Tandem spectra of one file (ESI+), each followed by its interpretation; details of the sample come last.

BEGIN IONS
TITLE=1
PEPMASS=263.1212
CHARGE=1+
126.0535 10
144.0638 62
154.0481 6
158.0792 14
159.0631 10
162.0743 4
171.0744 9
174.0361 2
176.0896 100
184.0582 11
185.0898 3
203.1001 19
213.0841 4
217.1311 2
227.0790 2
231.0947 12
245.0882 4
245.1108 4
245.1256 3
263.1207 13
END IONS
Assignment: Likely formula C10H18N2O6 ([M+H]+, ion C10H19N2O6+). tR 92 s.
Fragment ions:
- m/z 126.0535 C6H8NO2+
- m/z 144.0638 C6H10NO3+
- m/z 154.0481 C7H8NO3+
- m/z 158.0792 C7H12NO3+
- m/z 159.0631 C7H11O4+
- m/z 171.0744 C7H11N2O3+
- m/z 176.0896 C7H14NO4+
- m/z 184.0582 C8H10NO4+
- m/z 203.1001 C8H15N2O4+
- m/z 213.0841 C9H13N2O4+
- m/z 231.0947 C9H15N2O5+
- m/z 245.1108 C10H17N2O5+
- m/z 263.1207 C10H19N2O6+ (precursor)
Ranked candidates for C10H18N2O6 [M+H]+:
- COC(=O)CCC(NC(=O)C(N)CO)C(=O)OC (in silico), p=0.16
- something else, p=0.84

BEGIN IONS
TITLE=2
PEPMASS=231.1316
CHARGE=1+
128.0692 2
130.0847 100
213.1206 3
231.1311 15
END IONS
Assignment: Ion formula C10H19N2O4+; adduct and structure open. tR 92 s.
Fragment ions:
- m/z 130.0847 C6H12NO2+
- m/z 231.1311 C10H19N2O4+ (precursor)

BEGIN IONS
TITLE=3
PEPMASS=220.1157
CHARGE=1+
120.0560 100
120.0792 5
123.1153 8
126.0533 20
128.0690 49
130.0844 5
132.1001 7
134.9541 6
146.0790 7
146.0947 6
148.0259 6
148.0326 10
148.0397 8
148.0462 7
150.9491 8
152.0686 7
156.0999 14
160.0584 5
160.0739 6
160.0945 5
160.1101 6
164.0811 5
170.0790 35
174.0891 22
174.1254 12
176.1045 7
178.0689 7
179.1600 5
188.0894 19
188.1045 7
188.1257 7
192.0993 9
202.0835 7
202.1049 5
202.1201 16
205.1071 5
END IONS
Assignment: Likely formula C9H17NO5 ([M+H]+, ion C9H18NO5+). tR 94 s.
Fragment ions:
- m/z 120.0560 C8H8O+•
- m/z 120.0792 C8H10N+
- m/z 126.0533 C6H8NO2+
- m/z 128.0690 C6H10NO2+
- m/z 130.0844 C6H12NO2+
- m/z 132.1001 C6H14NO2+
- m/z 146.0790 C6H12NO3+
- m/z 152.0686 C8H10NO2+
- m/z 156.0999 C8H14NO2+
- m/z 160.0584 C6H10NO4+
- m/z 160.0945 C7H14NO3+
- m/z 170.0790 C8H12NO3+
- m/z 178.0689 C6H12NO5+
- m/z 188.0894 C8H14NO4+
- m/z 202.1049 C9H16NO4+

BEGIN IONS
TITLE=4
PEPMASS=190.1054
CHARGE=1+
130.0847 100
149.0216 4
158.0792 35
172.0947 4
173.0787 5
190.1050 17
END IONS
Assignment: Ion formula C8H16NO4+; adduct and structure open. tR 94 s.
Fragment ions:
- m/z 130.0847 C6H12NO2+
- m/z 158.0792 C7H12NO3+
- m/z 173.0787 C8H13O4+
- m/z 190.1050 C8H16NO4+ (precursor)

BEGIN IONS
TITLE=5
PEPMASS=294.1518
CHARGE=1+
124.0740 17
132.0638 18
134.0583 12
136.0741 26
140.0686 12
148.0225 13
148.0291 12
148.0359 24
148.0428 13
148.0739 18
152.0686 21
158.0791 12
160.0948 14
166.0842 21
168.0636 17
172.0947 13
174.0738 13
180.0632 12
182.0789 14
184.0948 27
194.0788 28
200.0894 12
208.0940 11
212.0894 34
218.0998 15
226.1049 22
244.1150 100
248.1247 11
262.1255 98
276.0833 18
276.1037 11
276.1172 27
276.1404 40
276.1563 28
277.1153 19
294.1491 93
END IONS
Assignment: Likely formula C12H23NO7 ([M+H]+, ion C12H24NO7+). Likely class: Organooxygen compounds. tR 96 s.
Fragment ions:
- m/z 124.0740 C7H10NO+
- m/z 132.0638 C5H10NO3+
- m/z 134.0583 C8H8NO+
- m/z 136.0741 C8H10NO+
- m/z 140.0686 C7H10NO2+
- m/z 148.0225 C4H6NO5+
- m/z 148.0739 C9H10NO+
- m/z 152.0686 C8H10NO2+
- m/z 158.0791 C7H12NO3+
- m/z 160.0948 C7H14NO3+
- m/z 166.0842 C9H12NO2+
- m/z 172.0947 C8H14NO3+
- m/z 174.0738 C7H12NO4+
- m/z 180.0632 C9H10NO3+
- m/z 182.0789 C9H12NO3+
- m/z 184.0948 C9H14NO3+
- m/z 194.0788 C10H12NO3+
- m/z 200.0894 C9H14NO4+
- m/z 208.0940 C11H14NO3+
- m/z 212.0894 C10H14NO4+
- m/z 218.0998 C9H16NO5+
- m/z 226.1049 C11H16NO4+
- m/z 244.1150 C11H18NO5+
- m/z 262.1255 C11H20NO6+
- m/z 276.1404 C12H22NO6+
- m/z 294.1491 C12H24NO7+ (precursor)

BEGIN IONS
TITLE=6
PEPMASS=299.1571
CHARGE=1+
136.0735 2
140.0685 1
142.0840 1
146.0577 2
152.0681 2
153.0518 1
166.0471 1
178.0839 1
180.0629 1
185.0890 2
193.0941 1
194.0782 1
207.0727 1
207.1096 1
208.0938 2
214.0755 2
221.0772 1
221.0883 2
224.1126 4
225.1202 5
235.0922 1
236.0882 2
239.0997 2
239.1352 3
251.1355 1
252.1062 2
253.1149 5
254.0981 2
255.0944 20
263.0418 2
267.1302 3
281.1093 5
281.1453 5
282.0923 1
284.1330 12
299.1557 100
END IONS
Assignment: Likely formula C14H22N2O5 ([M+H]+, ion C14H23N2O5+). tR 99 s.
Fragment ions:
- m/z 136.0735 C8H10NO+
- m/z 140.0685 C7H10NO2+
- m/z 142.0840 C7H12NO2+
- m/z 146.0577 C9H8NO+
- m/z 152.0681 C8H10NO2+
- m/z 166.0471 C8H8NO3+
- m/z 178.0839 C10H12NO2+
- m/z 180.0629 C9H10NO3+
- m/z 185.0890 C8H13N2O3+
- m/z 193.0941 C10H13N2O2+
- m/z 194.0782 C10H12NO3+
- m/z 207.1096 C11H15N2O2+
- m/z 208.0938 C11H14NO3+
- m/z 224.1126 C11H16N2O3+•
- m/z 225.1202 C11H17N2O3+
- m/z 236.0882 C12H14NO4+
- m/z 239.0997 C11H15N2O4+
- m/z 251.1355 C13H19N2O3+
- m/z 253.1149 C12H17N2O4+
- m/z 255.0944 C11H15N2O5+
- m/z 267.1302 C13H19N2O4+
- m/z 281.1453 C14H21N2O4+
- m/z 284.1330 C13H20N2O5+•
- m/z 299.1557 C14H23N2O5+ (precursor)

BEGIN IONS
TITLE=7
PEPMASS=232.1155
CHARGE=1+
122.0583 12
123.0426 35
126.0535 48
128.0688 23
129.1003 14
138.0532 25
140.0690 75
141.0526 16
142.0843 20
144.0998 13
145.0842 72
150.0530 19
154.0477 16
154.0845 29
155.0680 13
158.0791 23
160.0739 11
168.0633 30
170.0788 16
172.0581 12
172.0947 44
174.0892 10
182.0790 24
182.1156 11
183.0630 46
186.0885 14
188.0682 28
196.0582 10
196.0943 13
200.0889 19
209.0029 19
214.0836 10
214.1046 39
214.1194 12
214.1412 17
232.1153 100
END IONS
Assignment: Ion formula C10H18NO5+; adduct and structure open. tR 100 s.
Fragment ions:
- m/z 122.0583 C7H8NO+
- m/z 123.0426 C7H7O2+
- m/z 126.0535 C6H8NO2+
- m/z 128.0688 C6H10NO2+
- m/z 138.0532 C7H8NO2+
- m/z 140.0690 C7H10NO2+
- m/z 141.0526 C7H9O3+
- m/z 142.0843 C7H12NO2+
- m/z 144.0998 C7H14NO2+
- m/z 145.0842 C7H13O3+
- m/z 150.0530 C8H8NO2+
- m/z 154.0477 C7H8NO3+
- m/z 154.0845 C8H12NO2+
- m/z 155.0680 C8H11O3+
- m/z 158.0791 C7H12NO3+
- m/z 160.0739 C10H10NO+
- m/z 168.0633 C8H10NO3+
- m/z 170.0788 C8H12NO3+
- m/z 172.0581 C7H10NO4+
- m/z 172.0947 C8H14NO3+
- m/z 182.0790 C9H12NO3+
- m/z 183.0630 C9H11O4+
- m/z 196.0943 C10H14NO3+
- m/z 200.0889 C9H14NO4+
- m/z 214.1046 C10H16NO4+
- m/z 232.1153 C10H18NO5+ (precursor)

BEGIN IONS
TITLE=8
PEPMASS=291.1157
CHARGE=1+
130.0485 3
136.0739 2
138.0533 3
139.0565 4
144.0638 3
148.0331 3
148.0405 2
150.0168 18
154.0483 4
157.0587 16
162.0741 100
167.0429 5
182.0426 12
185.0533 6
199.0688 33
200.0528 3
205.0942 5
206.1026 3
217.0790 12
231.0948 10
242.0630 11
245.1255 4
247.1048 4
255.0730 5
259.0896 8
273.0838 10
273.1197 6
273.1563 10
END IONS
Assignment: Likely formula C11H18N2O7 ([M+H]+, ion C11H19N2O7+). Likely class: Carboxylic acids and derivatives. tR 103 s.
Fragment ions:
- m/z 150.0168 C7H4NO3+
- m/z 157.0587 C6H9N2O3+
- m/z 162.0741 C6H12NO4+
- m/z 182.0426 C8H8NO4+
- m/z 185.0533 C7H9N2O4+
- m/z 199.0688 C8H11N2O4+
- m/z 217.0790 C8H13N2O5+
- m/z 231.0948 C9H15N2O5+
- m/z 242.0630 C10H12NO6+
- m/z 259.0896 C10H15N2O6+

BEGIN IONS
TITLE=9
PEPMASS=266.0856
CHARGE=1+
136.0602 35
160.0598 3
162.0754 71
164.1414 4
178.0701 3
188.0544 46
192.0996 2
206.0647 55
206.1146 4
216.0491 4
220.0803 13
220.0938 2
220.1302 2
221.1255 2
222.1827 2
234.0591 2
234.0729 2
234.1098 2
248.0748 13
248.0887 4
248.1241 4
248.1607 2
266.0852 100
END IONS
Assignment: Likely formula C10H11N5O4 ([M+H]+, ion C10H12N5O4+). tR 105 s.
Fragment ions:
- m/z 136.0602 C5H6N5+
- m/z 160.0598 C7H6N5+
- m/z 162.0754 C7H8N5+
- m/z 178.0701 C7H8N5O+
- m/z 188.0544 C8H6N5O+
- m/z 206.0647 C8H8N5O2+
- m/z 216.0491 C9H6N5O2+
- m/z 220.0803 C9H10N5O2+
- m/z 248.0748 C10H10N5O3+
- m/z 266.0852 C10H12N5O4+ (precursor)

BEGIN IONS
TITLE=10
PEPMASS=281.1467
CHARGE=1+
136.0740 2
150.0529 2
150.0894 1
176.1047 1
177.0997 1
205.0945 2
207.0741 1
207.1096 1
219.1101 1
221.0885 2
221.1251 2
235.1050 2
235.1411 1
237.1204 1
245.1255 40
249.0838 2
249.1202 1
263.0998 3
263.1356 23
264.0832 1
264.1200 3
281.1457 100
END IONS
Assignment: Ion formula C14H21N2O4+; adduct and structure open. tR 105 s.
Fragment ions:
- m/z 136.0740 C8H10NO+
- m/z 205.0945 C11H13N2O2+
- m/z 221.0885 C11H13N2O3+
- m/z 221.1251 C12H17N2O2+
- m/z 235.1050 C12H15N2O3+
- m/z 245.1255 C14H17N2O2+
- m/z 263.1356 C14H19N2O3+
- m/z 264.1200 C14H18NO4+
- m/z 281.1457 C14H21N2O4+ (precursor)
Ranked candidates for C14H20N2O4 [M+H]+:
- NCCCC(NC(Cc1ccccc1)C(=O)O)C(=O)O, p=0.16
- 2,5-bis(propylamino)terephthalic acid, CCCNc1cc(C(=O)O)c(NCCC)cc1C(=O)O, p=0.09
- something else, p=0.75

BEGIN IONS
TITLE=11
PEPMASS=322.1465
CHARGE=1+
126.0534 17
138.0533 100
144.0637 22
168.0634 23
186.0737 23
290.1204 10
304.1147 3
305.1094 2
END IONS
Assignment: Likely formula C13H23NO8 ([M+H]+, ion C13H24NO8+). Likely class: Organooxygen compounds. tR 105 s.
Fragment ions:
- m/z 126.0534 C6H8NO2+
- m/z 138.0533 C7H8NO2+
- m/z 144.0637 C6H10NO3+
- m/z 168.0634 C8H10NO3+
- m/z 186.0737 C8H12NO4+
- m/z 290.1204 C12H20NO7+
Ranked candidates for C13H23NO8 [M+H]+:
- COC(=O)C(C)OC1C(O)C(CO)OC(OC)C1NC(C)=O, p=0.30
- CC(=O)NC1C(OCCCCC(=O)O)OC(CO)C(O)C1O, p=0.03
- something else, p=0.67

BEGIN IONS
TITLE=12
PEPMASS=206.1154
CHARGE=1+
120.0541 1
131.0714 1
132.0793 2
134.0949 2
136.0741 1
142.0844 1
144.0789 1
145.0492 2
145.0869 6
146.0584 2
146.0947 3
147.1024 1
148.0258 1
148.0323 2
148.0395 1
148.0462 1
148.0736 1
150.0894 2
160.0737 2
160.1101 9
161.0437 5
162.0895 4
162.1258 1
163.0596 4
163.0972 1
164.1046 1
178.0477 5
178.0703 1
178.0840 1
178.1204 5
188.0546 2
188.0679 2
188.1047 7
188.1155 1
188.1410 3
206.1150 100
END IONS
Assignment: Ion formula C12H16NO2+; adduct and structure open. tR 106 s.
Fragment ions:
- m/z 131.0714 C9H9N+•
- m/z 132.0793 C9H10N+
- m/z 134.0949 C9H12N+
- m/z 136.0741 C8H10NO+
- m/z 142.0844 C7H12NO2+
- m/z 144.0789 C10H10N+
- m/z 145.0869 C10H11N+•
- m/z 146.0584 C9H8NO+
- m/z 146.0947 C10H12N+
- m/z 147.1024 C10H13N+•
- m/z 148.0736 C9H10NO+
- m/z 150.0894 C9H12NO+
- m/z 160.0737 C10H10NO+
- m/z 160.1101 C11H14N+
- m/z 162.0895 C10H12NO+
- m/z 162.1258 C11H16N+
- m/z 163.0972 C10H13NO+•
- m/z 164.1046 C10H14NO+
- m/z 178.0840 C10H12NO2+
- m/z 178.1204 C11H16NO+
- m/z 188.1047 C12H14NO+
- m/z 206.1150 C12H16NO2+ (precursor)

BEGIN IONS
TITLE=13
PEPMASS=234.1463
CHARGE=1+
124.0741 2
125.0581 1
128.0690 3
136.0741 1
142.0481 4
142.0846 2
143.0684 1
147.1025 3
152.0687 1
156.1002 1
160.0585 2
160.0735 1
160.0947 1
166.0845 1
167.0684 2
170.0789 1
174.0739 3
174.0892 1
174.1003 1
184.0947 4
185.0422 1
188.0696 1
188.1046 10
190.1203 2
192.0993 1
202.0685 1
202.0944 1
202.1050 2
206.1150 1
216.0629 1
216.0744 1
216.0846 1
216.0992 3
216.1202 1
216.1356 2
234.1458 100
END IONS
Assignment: Ion formula C14H20NO2+; adduct and structure open. tR 106 s.
Fragment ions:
- m/z 124.0741 C7H10NO+
- m/z 125.0581 C7H9O2+
- m/z 128.0690 C6H10NO2+
- m/z 136.0741 C8H10NO+
- m/z 142.0846 C7H12NO2+
- m/z 147.1025 C10H13N+•
- m/z 152.0687 C8H10NO2+
- m/z 156.1002 C8H14NO2+
- m/z 160.0735 C10H10NO+
- m/z 166.0845 C9H12NO2+
- m/z 174.0892 C11H12NO+
- m/z 188.1046 C12H14NO+
- m/z 190.1203 C12H16NO+
- m/z 192.0993 C11H14NO2+
- m/z 206.1150 C12H16NO2+
- m/z 216.1356 C14H18NO+
- m/z 234.1458 C14H20NO2+ (precursor)

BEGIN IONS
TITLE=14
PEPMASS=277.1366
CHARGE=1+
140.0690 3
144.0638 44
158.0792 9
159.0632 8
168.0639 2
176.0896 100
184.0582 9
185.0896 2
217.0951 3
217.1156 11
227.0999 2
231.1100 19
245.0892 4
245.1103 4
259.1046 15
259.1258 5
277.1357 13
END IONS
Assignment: Likely formula C11H20N2O6 ([M+H]+, ion C11H21N2O6+). tR 108 s.
Fragment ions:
- m/z 144.0638 C6H10NO3+
- m/z 158.0792 C7H12NO3+
- m/z 159.0632 C7H11O4+
- m/z 176.0896 C7H14NO4+
- m/z 184.0582 C8H10NO4+
- m/z 217.1156 C9H17N2O4+
- m/z 245.1103 C10H17N2O5+
- m/z 259.1258 C11H19N2O5+
- m/z 277.1357 C11H21N2O6+ (precursor)
Ranked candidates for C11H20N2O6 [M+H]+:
- COC(=O)CCC(NC(=O)C(N)C(C)O)C(=O)OC (in silico), p=0.13
- something else, p=0.87

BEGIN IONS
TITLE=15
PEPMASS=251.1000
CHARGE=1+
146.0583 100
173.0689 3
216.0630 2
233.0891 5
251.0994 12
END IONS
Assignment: Likely formula C12H14N2O4 ([M+H]+, ion C12H15N2O4+). tR 108 s.
Fragment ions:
- m/z 146.0583 C9H8NO+
- m/z 233.0891 C12H13N2O3+
- m/z 251.0994 C12H15N2O4+ (precursor)
Ranked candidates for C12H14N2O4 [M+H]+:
- COC(=O)C(N)CC1(O)C(=O)Nc2ccccc21 (in silico), p=0.10
- something else, p=0.90

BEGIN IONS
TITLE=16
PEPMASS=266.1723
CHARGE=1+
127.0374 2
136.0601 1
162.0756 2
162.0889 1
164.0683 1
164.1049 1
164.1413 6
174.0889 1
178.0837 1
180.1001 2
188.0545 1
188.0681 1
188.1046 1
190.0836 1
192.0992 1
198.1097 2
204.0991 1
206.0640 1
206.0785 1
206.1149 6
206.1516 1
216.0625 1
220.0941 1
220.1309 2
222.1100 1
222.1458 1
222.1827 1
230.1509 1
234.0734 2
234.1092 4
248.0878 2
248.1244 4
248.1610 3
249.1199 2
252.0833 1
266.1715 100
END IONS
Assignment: Ion formula C15H24NO3+; adduct and structure open. tR 110 s.
Fragment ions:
- m/z 127.0374 C6H7O3+
- m/z 162.0889 C10H12NO+
- m/z 164.0683 C9H10NO2+
- m/z 164.1049 C10H14NO+
- m/z 164.1413 C11H18N+
- m/z 178.0837 C10H12NO2+
- m/z 180.1001 C10H14NO2+
- m/z 188.1046 C12H14NO+
- m/z 192.0992 C11H14NO2+
- m/z 198.1097 C10H16NO3+
- m/z 204.0991 C12H14NO2+
- m/z 206.1149 C12H16NO2+
- m/z 206.1516 C13H20NO+
- m/z 220.1309 C13H18NO2+
- m/z 222.1100 C12H16NO3+
- m/z 222.1458 C13H20NO2+
- m/z 222.1827 C14H24NO+
- m/z 230.1509 C15H20NO+
- m/z 248.1610 C15H22NO2+
- m/z 266.1715 C15H24NO3+ (precursor)

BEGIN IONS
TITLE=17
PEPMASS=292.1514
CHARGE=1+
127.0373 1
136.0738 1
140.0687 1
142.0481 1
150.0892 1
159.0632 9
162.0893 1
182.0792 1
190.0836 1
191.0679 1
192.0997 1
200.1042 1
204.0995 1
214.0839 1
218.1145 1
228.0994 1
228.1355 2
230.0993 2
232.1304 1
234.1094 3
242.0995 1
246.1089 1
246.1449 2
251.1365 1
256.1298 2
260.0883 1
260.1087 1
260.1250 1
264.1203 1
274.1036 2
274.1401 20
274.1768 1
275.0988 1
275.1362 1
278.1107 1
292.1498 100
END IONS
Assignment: Likely formula C16H21NO4 ([M+H]+, ion C16H22NO4+). tR 110 s.
Fragment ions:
- m/z 127.0373 C6H7O3+
- m/z 136.0738 C8H10NO+
- m/z 140.0687 C7H10NO2+
- m/z 159.0632 C7H11O4+
- m/z 162.0893 C10H12NO+
- m/z 182.0792 C9H12NO3+
- m/z 191.0679 C11H11O3+
- m/z 200.1042 C13H14NO+
- m/z 214.0839 C13H12NO2+
- m/z 218.1145 C13H16NO2+
- m/z 228.1355 C15H18NO+
- m/z 232.1304 C14H18NO2+
- m/z 234.1094 C13H16NO3+
- m/z 246.1089 C14H16NO3+
- m/z 256.1298 C16H18NO2+
- m/z 260.1250 C15H18NO3+
- m/z 274.1401 C16H20NO3+
- m/z 292.1498 C16H22NO4+ (precursor)
Ranked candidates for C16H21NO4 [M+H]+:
- O=C1CC2CC3C(=O)C4(O)N5CCCC13C4(C2)C(O)CC5, p=0.30
- O=C1C=C2C(O)(CCCN3CCC4=CCC(O)CC423)CO1, p=0.06
- CC(C=CC=C(C)C(O)C(C)C(=O)O)=Cc1coc(C)n1, p=0.03
- something else, p=0.61

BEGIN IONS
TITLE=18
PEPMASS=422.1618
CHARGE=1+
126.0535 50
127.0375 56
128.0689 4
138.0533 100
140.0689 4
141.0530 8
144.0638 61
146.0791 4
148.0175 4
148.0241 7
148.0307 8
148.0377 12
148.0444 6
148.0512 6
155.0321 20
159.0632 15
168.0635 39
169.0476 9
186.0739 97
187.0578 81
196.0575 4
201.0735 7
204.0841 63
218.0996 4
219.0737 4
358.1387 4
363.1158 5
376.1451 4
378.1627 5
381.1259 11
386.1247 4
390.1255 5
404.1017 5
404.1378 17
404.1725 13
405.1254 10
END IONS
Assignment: Ion formula C17H28NO11+; adduct and structure open. Likely class: Organooxygen compounds. tR 111 s.
Fragment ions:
- m/z 126.0535 C6H8NO2+
- m/z 127.0375 C6H7O3+
- m/z 128.0689 C6H10NO2+
- m/z 138.0533 C7H8NO2+
- m/z 140.0689 C7H10NO2+
- m/z 141.0530 C7H9O3+
- m/z 144.0638 C6H10NO3+
- m/z 146.0791 C6H12NO3+
- m/z 148.0377 C8H6NO2+
- m/z 155.0321 C7H7O4+
- m/z 159.0632 C7H11O4+
- m/z 168.0635 C8H10NO3+
- m/z 169.0476 C8H9O4+
- m/z 186.0739 C8H12NO4+
- m/z 187.0578 C8H11O5+
- m/z 196.0575 C9H10NO4+
- m/z 201.0735 C9H13O5+
- m/z 204.0841 C8H14NO5+
- m/z 218.0996 C9H16NO5+

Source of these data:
Listed for the study as a whole: Synechococcus, environmental samples
Mass spectrometer: Orbitrap Fusion
Preparation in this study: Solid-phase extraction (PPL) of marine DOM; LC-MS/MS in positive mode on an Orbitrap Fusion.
This injection: material: algal extract diluted in marine DOM; method: positive mode MS2, Orbitrap Fusion
Dataset: DOM Interlab-LCMS 2021 - lab20
Repository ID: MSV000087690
